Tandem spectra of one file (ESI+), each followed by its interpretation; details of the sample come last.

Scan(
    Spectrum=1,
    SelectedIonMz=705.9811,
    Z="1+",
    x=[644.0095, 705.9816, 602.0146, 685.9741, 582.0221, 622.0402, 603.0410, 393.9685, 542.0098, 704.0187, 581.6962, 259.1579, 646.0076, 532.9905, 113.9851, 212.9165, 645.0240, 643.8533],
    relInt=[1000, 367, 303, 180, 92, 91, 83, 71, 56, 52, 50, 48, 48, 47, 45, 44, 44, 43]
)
Level 4: C19H22FNO20S2 | [M+K]+. RT = 801 s.
Assigned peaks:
113.9851 CH5FNS2+
212.9165 C3HO7S2+
622.0402 C18H21FNO20S+
644.0095 C19H22FKO19S+•
685.9741 C19H21KNO20S2+
705.9816 precursor

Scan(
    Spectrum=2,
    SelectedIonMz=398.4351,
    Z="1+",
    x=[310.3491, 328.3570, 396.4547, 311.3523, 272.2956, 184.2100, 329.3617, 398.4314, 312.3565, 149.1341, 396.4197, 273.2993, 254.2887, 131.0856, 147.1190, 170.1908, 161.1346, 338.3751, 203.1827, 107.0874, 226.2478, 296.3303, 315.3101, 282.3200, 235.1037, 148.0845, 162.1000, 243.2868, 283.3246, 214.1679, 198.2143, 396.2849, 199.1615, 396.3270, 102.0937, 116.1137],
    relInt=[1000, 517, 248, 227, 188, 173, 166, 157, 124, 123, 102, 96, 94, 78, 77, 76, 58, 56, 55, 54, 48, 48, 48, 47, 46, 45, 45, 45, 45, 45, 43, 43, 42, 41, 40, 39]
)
Composition C26H56NO+; not identified further. RT = 568 s.
Assigned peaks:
170.1908 C11H24N+
272.2956 C17H38NO+
296.3303 C20H42N+
310.3491 C21H44N+
328.3570 C21H46NO+

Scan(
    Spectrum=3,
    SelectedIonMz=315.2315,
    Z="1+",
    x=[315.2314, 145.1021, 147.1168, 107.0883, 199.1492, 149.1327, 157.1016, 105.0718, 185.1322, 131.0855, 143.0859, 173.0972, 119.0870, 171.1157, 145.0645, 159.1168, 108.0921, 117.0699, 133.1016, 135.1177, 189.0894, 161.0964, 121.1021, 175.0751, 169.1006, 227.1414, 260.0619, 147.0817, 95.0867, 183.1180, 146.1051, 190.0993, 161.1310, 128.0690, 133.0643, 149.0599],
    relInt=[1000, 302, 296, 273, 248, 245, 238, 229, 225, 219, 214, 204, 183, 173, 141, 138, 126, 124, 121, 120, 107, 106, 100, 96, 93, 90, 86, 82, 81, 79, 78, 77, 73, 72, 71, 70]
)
Composition C21H31O2+; not identified further. RT = 438 s.
Assigned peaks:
95.0867 C7H11+
117.0699 C9H9+
119.0870 C9H11+
121.1021 C9H13+
131.0855 C10H11+
133.0643 C9H9O+
133.1016 C10H13+
135.1177 C10H15+
143.0859 C11H11+
145.0645 C10H9O+
145.1021 C11H13+
147.0817 C10H11O+
147.1168 C11H15+
149.0599 C9H9O2+
149.1327 C11H17+
157.1016 C12H13+
159.1168 C12H15+
161.0964 C11H13O+
173.0972 C12H13O+
175.0751 C11H11O2+
183.1180 C14H15+
185.1322 C14H17+
190.0993 C12H14O2+•
199.1492 C15H19+
315.2314 precursor

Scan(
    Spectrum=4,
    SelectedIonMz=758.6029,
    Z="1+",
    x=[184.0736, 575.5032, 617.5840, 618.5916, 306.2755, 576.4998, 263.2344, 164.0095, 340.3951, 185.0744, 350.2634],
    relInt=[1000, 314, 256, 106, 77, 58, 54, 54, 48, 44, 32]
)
Formula only (level 4): ion C43H85NO7P+; adduct uncertain. RT = 526 s.
Assigned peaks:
184.0736 C5H15NO4P+
340.3951 C23H50N+
575.5032 C37H67O4+
576.4998 C36H66NO4+

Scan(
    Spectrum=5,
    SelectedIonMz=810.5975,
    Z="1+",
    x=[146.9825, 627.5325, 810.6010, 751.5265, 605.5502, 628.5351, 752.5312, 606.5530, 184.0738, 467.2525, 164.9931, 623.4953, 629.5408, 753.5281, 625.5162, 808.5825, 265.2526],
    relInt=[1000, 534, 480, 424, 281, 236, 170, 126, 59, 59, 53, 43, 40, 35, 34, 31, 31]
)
Composition C44H86NNaO8P+; not identified further. Class: Glycerophospholipids. RT = 493 s.
Assigned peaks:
146.9825 C2H5NaO4P+
164.9931 C2H7NaO5P+
467.2525 C23H41NaO6P+
751.5265 C41H77NaO8P+
810.6010 precursor

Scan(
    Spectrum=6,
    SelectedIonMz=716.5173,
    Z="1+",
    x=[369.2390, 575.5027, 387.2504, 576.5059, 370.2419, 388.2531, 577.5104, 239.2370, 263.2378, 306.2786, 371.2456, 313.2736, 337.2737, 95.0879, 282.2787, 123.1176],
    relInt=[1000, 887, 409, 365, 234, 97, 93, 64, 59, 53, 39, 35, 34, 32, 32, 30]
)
Composition C39H75NO8P+; not identified further. Class: Glycerophospholipids. RT = 467 s.
Assigned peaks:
239.2370 C16H31O+
263.2378 C18H31O+
306.2786 C20H36NO+
369.2390 C17H38O6P+
387.2504 C17H40O7P+
575.5027 C37H67O4+

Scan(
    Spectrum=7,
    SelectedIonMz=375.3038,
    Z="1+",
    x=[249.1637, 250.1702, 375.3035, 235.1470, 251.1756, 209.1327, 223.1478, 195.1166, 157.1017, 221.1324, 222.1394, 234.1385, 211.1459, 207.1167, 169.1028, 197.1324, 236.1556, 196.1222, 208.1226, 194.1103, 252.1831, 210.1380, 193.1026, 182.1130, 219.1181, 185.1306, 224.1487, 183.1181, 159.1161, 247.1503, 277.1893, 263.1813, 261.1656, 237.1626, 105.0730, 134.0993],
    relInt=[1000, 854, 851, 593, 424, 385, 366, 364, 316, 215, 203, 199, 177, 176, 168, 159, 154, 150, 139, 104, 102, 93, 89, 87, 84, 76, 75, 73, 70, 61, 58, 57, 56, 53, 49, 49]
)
Composition C28H39+; not identified further. Possibly formed in the source. RT = 478 s.
Assigned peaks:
157.1017 C12H13+
169.1028 C13H13+
183.1181 C14H15+
193.1026 C15H13+
194.1103 C15H14+•
195.1166 C15H15+
197.1324 C15H17+
207.1167 C16H15+
209.1327 C16H17+
219.1181 C17H15+
221.1324 C17H17+
223.1478 C17H19+
236.1556 C18H20+•
247.1503 C19H19+
249.1637 C19H21+
261.1656 C20H21+
263.1813 C20H23+
375.3035 precursor

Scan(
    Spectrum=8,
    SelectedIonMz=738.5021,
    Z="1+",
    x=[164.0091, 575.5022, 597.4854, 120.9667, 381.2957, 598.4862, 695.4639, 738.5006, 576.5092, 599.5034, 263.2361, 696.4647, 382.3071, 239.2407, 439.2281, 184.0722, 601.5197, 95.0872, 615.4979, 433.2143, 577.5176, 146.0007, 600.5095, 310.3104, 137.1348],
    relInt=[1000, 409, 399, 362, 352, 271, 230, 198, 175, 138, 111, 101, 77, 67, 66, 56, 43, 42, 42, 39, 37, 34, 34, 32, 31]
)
Composition C39H74NNaO8P+; not identified further. Class: Glycerophospholipids. RT = 473 s.
Assigned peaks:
164.0091 C2H8NNaO4P+
597.4854 C37H66NaO4+
599.5034 C37H68NaO4+
601.5197 C37H70NaO4+
615.4979 C37H68NaO5+
695.4639 C37H69NaO8P+
738.5006 precursor

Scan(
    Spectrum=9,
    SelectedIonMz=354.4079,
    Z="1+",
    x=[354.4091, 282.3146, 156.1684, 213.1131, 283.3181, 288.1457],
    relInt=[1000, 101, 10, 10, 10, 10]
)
Composition C24H52N+; not identified further. RT = 622 s.
Assigned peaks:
282.3146 C19H40N+
354.4091 precursor

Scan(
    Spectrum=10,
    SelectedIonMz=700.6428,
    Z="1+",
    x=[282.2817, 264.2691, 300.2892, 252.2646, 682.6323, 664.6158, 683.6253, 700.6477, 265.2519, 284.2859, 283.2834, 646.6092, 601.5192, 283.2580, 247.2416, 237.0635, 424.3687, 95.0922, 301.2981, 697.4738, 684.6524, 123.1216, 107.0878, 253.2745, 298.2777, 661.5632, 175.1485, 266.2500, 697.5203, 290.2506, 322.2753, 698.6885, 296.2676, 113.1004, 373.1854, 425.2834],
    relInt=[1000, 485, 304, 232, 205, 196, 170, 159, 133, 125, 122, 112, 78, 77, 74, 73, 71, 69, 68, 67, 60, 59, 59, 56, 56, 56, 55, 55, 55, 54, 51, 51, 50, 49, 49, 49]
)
Composition C42H86NO6+; not identified further. Class: Sphingolipids. RT = 690 s.
Assigned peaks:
175.1485 C13H19+
247.2416 C18H31+
264.2691 C18H34N+
265.2519 C18H33O+
266.2500 C17H32NO+
282.2817 C18H36NO+
290.2506 C19H32NO+
300.2892 C18H38NO2+
322.2753 C20H36NO2+
682.6323 C42H84NO5+
683.6253 C42H83O6+
700.6477 precursor

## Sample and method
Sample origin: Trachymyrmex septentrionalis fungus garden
Mass spectrometer: maXis
Extract: dichloromethane:methanol 2:1
Material: fungus garden
Method: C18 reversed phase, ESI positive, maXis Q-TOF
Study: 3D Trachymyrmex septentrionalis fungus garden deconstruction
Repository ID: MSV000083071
